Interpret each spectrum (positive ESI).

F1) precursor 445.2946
(271.206, 100.00) "C19H27O+",(253.195, 30.86) "C19H25+",(445.294, 11.38) "C27H41O5+ (precursor)",(427.285, 3.56),(159.117, 3.54),(121.101, 3.25)
Interpretation: Likely formula C27H40O5 ([M+H]+, ion C27H41O5+). Likely class: Steroids and steroid derivatives. tR 3.8 min.

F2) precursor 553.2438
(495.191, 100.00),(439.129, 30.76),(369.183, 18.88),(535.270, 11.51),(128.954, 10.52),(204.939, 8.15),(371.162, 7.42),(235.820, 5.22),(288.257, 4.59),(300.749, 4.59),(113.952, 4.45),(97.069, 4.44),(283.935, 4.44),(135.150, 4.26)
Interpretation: No confident match or formula. tR 4.5 min.

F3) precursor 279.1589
(149.023, 100.00) "C8H5O3+",(223.076, 47.29),(251.071, 19.46),(95.085, 12.71) "C7H11+",(262.180, 11.96),(252.929, 9.69),(123.117, 9.00) "C9H15+",(109.101, 7.82) "C8H13+",(195.080, 7.65) "C14H11O+ (C2H12O3 lost)",(261.221, 7.10),(233.060, 5.23),(121.102, 4.65) "C9H13+",(137.132, 4.42) "C10H17+",(135.117, 4.02) "C10H15+"
Interpretation: Likely formula C16H22O4 ([M+H]+, ion C16H23O4+). Likely class: Benzene and substituted derivatives. tR 4.6 min.
Ranked candidates for C16H22O4 [M+H]+: Dibutyl phthalate, CCCCOC(=O)c1ccccc1C(=O)OCCCC 0.11; Diisobutyl phthalate, CC(C)COC(=O)c1ccccc1C(=O)OCC(C)C 0.04; other 0.85

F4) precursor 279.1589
(149.023, 100.00) "C8H5O3+",(262.181, 6.27),(95.085, 4.73) "C7H11+",(109.101, 3.28) "C8H13+",(137.132, 3.07) "C10H17+"
Interpretation: Tentative: Dibutyl phthalate (C16H22O4, [M+H]+), C(=O)(OCCCC)c1ccccc1C(=O)OCCCC, or a close isomer. Belongs to Benzenoids / Benzene and substituted derivatives. tR 5.5 min.

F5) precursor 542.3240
(184.074, 100.00) "C5H15NO4P+",(104.107, 42.55) "C5H14NO+",(542.325, 16.30) "C28H49NO7P+ (precursor)",(524.314, 9.78) "C28H47NO6P+ (H2O lost)"
Interpretation: Level 3: LPC 20:5 | C28H48NO7P | [M+H]+. tR 5.9 min.

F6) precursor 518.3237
(184.073, 100.00) "C5H15NO4P+",(104.107, 41.65) "C5H14NO+",(518.324, 21.15) "C26H49NO7P+ (precursor)",(500.314, 10.58) "C26H47NO6P+ (H2O lost)"
Interpretation: Lipid: LPC 18:3 (C26H48NO7P, [M+H]+). tR 6.1 min.

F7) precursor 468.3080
(184.074, 100.00) "C5H15NO4P+",(104.107, 46.88) "C5H14NO+",(468.309, 29.96) "C22H47NO7P+ (precursor)",(450.298, 13.06) "C22H45NO6P+ (H2O lost)",(285.243, 4.69) "C17H33O3+",(258.111, 3.27)
Interpretation: Lipid: LPC 14:0 (C22H46NO7P, [M+H]+). The spectrum gives chain length, not branching or attachment site. tR 6.2 min.

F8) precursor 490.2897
(431.217, 100.00) "C19H37NaO7P+ (C3H9N lost)",(104.107, 42.55) "C5H14NO+",(490.292, 9.14) "C22H46NNaO7P+ (precursor)",(146.982, 7.64) "C2H5NaO4P+",(285.242, 5.19) "C17H33O3+"
Interpretation: Lipid LPC 14:0 (C22H46NO7P, [M+Na]+); chains and positions are not fixed. tR 6.3 min.

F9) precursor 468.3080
(184.073, 100.00) "C5H15NO4P+",(104.107, 41.06) "C5H14NO+",(468.308, 23.21) "C22H47NO7P+ (precursor)",(450.298, 9.44) "C22H45NO6P+ (H2O lost)",(285.243, 3.31)
Interpretation: lysophosphatidylcholine; LPC 14:0; C22H46NO7P; [M+H]+. tR 6.4 min.

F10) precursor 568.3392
(184.073, 100.00) "C5H15NO4P+",(104.107, 44.26) "C5H14NO+",(568.341, 15.30) "C30H51NO7P+ (precursor)",(550.330, 9.59) "C30H49NO6P+ (H2O lost)"
Interpretation: lysophosphatidylcholine; LPC 22:6; C30H50NO7P; [M+H]+. tR 6.5 min.

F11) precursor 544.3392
(184.073, 100.00) "C5H15NO4P+",(104.107, 41.48) "C5H14NO+",(544.340, 16.78) "C28H51NO7P+ (precursor)",(526.330, 9.13) "C28H49NO6P+ (H2O lost)"
Interpretation: lysophosphatidylcholine; LPC 20:4; C28H50NO7P; [M+H]+. tR 6.6 min.

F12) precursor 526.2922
(385.274, 100.00) "C25H37O3+",(181.027, 50.89) "C5H10O5P+",(125.000, 21.28) "C2H6O4P+",(354.280, 17.14) "C24H36NO+",(386.278, 13.35),(467.256, 11.47) "C25H40O6P+ (C2H5NO lost)",(163.016, 11.38) "C5H8O4P+",(119.086, 11.34) "C9H11+",(131.086, 9.44) "C10H11+",(133.101, 8.38) "C10H13+",(105.070, 8.29) "C8H9+",(93.070, 8.10) "C7H9+",(91.054, 7.87) "C7H7+",(145.102, 7.10) "C11H13+"
Interpretation: Ion formula C27H45NO7P+; adduct and structure open. Likely class: Glycerophospholipids. tR 6.7 min.

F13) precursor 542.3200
(483.249, 100.00) "C23H41NaO7P+ (C3H9N lost)",(104.107, 40.92) "C5H14NO+",(542.323, 18.68) "C26H50NNaO7P+ (precursor)",(484.252, 5.90),(146.982, 5.03) "C2H5NaO4P+"
Interpretation: Likely formula C26H50NO7P ([M+Na]+, ion C26H50NNaO7P+). Likely class: Glycerophospholipids. tR 6.8 min.

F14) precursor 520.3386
(184.073, 100.00) "C5H15NO4P+",(104.107, 47.36) "C5H14NO+",(520.340, 24.12) "C26H51NO7P+ (precursor)",(502.329, 11.60) "C26H49NO6P+ (H2O lost)",(337.274, 3.09)
Interpretation: Level 3: LPC 18:2 | C26H50NO7P | [M+H]+. tR 7.0 min.

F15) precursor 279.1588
(149.023, 100.00) "C8H5O3+",(95.085, 4.78) "C7H11+",(262.180, 4.42),(109.101, 3.85) "C8H13+"
Interpretation: [M+H]+, C16H22O4, CCCCOC(=O)c1ccccc1C(=O)OCCCC, Dibutyl phthalate [level 2] No standard was run, so an isomer is possible. Compound class: Benzenoids > Benzene and substituted derivatives. tR 7.0 min.

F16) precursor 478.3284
(478.330, 100.00) "C24H49NO6P+ (precursor)",(419.257, 18.80) "C21H40O6P+ (C3H9N lost)",(163.016, 5.57) "C5H8O4P+",(420.260, 4.46),(125.000, 2.83) "C2H6O4P+",(181.027, 2.40) "C5H10O5P+",(184.074, 1.36) "C5H15NO4P+",(283.264, 0.71),(239.238, 0.69),(166.063, 0.60)
Interpretation: Ion formula C24H49NO6P+; adduct and structure open. Likely class: Glycerophospholipids. tR 7.5 min.

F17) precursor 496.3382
(184.073, 100.00) "C5H15NO4P+",(104.107, 46.56) "C5H14NO+",(496.340, 28.47) "C24H51NO7P+ (precursor)",(478.330, 12.87) "C24H49NO6P+ (H2O lost)",(313.274, 3.88)
Interpretation: LPC 16:0, C24H50NO7P, [M+H]+; lysophosphatidylcholine by its class-specific fragments. tR 7.6 min.

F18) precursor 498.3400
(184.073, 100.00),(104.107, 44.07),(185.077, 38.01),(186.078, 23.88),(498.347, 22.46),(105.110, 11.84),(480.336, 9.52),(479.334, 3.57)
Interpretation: Unknown. tR 7.6 min.

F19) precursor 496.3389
(184.074, 100.00) "C5H15NO4P+",(104.107, 44.36) "C5H14NO+",(496.341, 25.44) "C24H51NO7P+ (precursor)",(478.330, 11.24) "C24H49NO6P+ (H2O lost)",(313.274, 3.84)
Interpretation: lysophosphatidylcholine; LPC 16:0; C24H50NO7P; [M+H]+. tR 7.8 min.

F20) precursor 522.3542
(184.074, 100.00) "C5H15NO4P+",(104.107, 45.63) "C5H14NO+",(522.356, 25.34) "C26H53NO7P+ (precursor)",(504.345, 11.82) "C26H51NO6P+ (H2O lost)",(339.290, 3.39),(258.111, 3.09)
Interpretation: LPC 18:1, C26H52NO7P, [M+H]+; lysophosphatidylcholine by its class-specific fragments. tR 7.9 min.

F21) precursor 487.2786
(487.279, 100.00) "C23H45NaO7P+ (precursor)",(146.982, 22.25) "C2H5NaO4P+",(341.305, 18.32) "C21H41O3+",(443.253, 2.69) "C21H41NaO6P+ (C2H4O lost)",(176.992, 0.74),(469.406, 0.71)
Interpretation: Likely formula C23H45O7P ([M+Na]+, ion C23H45NaO7P+). Likely class: Glycerophospholipids. tR 9.2 min.
Ranked candidates for C23H45O7P [M+Na]+: CCCCCCCCCCCCCCCCCC(=O)OCC(O)COP1(=O)OCCO1 (in silico) 0.19; other 0.81

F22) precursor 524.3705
(184.073, 100.00) "C5H15NO4P+",(104.107, 45.73) "C5H14NO+",(524.371, 27.64) "C26H55NO7P+ (precursor)",(506.361, 12.67) "C26H53NO6P+ (H2O lost)",(341.305, 3.71)
Interpretation: [M+H]+ of LPC 18:0, C26H54NO7P (rule-based lipid annotation). tR 9.3 min.

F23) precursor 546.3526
(487.279, 100.00) "C23H45NaO7P+ (C3H9N lost)",(104.107, 40.84) "C5H14NO+",(546.357, 8.26) "C26H54NNaO7P+ (precursor)",(146.982, 7.12) "C2H5NaO4P+",(341.305, 4.17) "C21H41O3+"
Interpretation: [M+Na]+ of LPC 18:0, C26H54NO7P; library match, given at the level the spectrum supports. Class: lysophosphatidylcholine. tR 9.3 min.

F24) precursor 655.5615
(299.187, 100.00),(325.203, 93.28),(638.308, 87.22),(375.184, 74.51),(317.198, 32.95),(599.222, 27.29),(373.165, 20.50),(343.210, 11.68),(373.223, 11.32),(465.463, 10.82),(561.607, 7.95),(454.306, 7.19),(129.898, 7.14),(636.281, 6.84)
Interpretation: Unknown. tR 9.5 min.

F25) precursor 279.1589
(149.023, 100.00) "C8H5O3+",(95.085, 7.72) "C7H11+",(262.180, 7.01),(137.132, 3.39) "C10H17+",(261.221, 3.28),(123.117, 3.27) "C9H15+"
Interpretation: Level 3: C16H22O4 | [M+H]+ | Dibutyl phthalate or isomer | CCCCOC(=O)c1ccccc1C(=O)OCCCC. Belongs to Benzene and substituted derivatives. tR 9.8 min.

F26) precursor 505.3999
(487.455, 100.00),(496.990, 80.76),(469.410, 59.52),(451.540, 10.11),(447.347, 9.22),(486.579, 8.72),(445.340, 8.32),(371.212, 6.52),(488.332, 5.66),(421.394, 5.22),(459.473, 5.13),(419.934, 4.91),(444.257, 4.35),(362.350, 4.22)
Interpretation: Not annotated. tR 10.1 min.

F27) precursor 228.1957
(175.148, 100.00) "C13H19+ (2 H2O + NH3 lost)",(210.185, 99.27) "C13H24NO+ (H2O lost)",(228.196, 86.47) "C13H26NO2+ (precursor)",(193.159, 50.67) "C13H21O+ (H2O + NH3 lost)",(95.085, 50.40) "C7H11+",(109.101, 46.97) "C8H13+",(211.169, 29.61) "C13H23O2+ (NH3 lost)",(97.101, 21.66) "C7H13+",(151.148, 19.40) "C11H19+ (C2H7NO2 lost)",(133.101, 16.99) "C10H13+ (C3H13NO2 lost)",(119.085, 15.19) "C9H11+",(137.096, 8.44),(155.106, 7.34) "C9H15O2+ (C4H11N lost)",(123.117, 6.39) "C9H15+"
Interpretation: Ion formula C13H26NO2+; adduct and structure open. Likely class: Fatty Acyls. tR 10.3 min.

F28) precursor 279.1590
(149.023, 100.00) "C8H5O3+",(262.180, 6.13),(109.101, 4.51) "C8H13+",(95.085, 3.76) "C7H11+"
Interpretation: C16H22O4, [M+H]+: Dibutyl phthalate or an isomer (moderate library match). CCCCOC(=O)c1ccccc1C(=O)OCCCC. (Benzene and substituted derivatives). tR 10.8 min.

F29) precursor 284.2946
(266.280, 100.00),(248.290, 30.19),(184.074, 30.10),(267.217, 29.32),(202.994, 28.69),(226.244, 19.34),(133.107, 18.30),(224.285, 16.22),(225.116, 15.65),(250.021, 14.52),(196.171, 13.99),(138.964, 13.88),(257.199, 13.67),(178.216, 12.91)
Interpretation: No confident match or formula. tR 10.8 min.

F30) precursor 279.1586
(149.023, 100.00) "C8H5O3+",(95.085, 9.33) "C7H11+",(262.181, 5.93),(109.101, 5.33) "C8H13+",(123.117, 5.32) "C9H15+",(137.133, 4.44) "C10H17+",(261.222, 4.26)
Interpretation: Tentative: Dibutyl phthalate (C16H22O4, [M+H]+), C(=O)(OCCCC)c1ccccc1C(=O)OCCCC, or a close isomer. Compound class: Benzene and substituted derivatives. tR 11.2 min.

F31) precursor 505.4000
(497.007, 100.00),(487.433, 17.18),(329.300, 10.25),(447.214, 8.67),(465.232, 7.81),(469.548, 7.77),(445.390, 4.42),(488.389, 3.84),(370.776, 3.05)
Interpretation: Unknown. tR 11.4 min.

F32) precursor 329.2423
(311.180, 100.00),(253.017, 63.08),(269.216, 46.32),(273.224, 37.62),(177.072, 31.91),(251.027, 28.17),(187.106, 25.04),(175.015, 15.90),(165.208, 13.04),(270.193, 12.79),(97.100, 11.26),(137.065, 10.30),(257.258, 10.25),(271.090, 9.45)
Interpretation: Not annotated. tR 11.5 min.

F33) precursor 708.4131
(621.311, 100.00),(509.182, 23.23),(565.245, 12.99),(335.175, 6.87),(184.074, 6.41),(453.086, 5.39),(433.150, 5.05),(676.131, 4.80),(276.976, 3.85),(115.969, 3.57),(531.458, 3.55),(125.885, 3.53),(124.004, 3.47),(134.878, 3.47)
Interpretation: No confident match or formula. tR 12.0 min.

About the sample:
Sample origin: Homo sapiens
Instrument: LTQ Velos ETD
Study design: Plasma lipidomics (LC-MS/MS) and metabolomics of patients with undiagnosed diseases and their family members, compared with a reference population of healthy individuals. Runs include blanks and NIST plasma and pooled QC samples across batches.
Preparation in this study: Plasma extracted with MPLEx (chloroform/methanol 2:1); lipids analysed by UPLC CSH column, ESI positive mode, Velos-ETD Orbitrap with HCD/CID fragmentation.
Material: blood plasma
Method: LC-MS/MS lipidomics, positive mode
Clinical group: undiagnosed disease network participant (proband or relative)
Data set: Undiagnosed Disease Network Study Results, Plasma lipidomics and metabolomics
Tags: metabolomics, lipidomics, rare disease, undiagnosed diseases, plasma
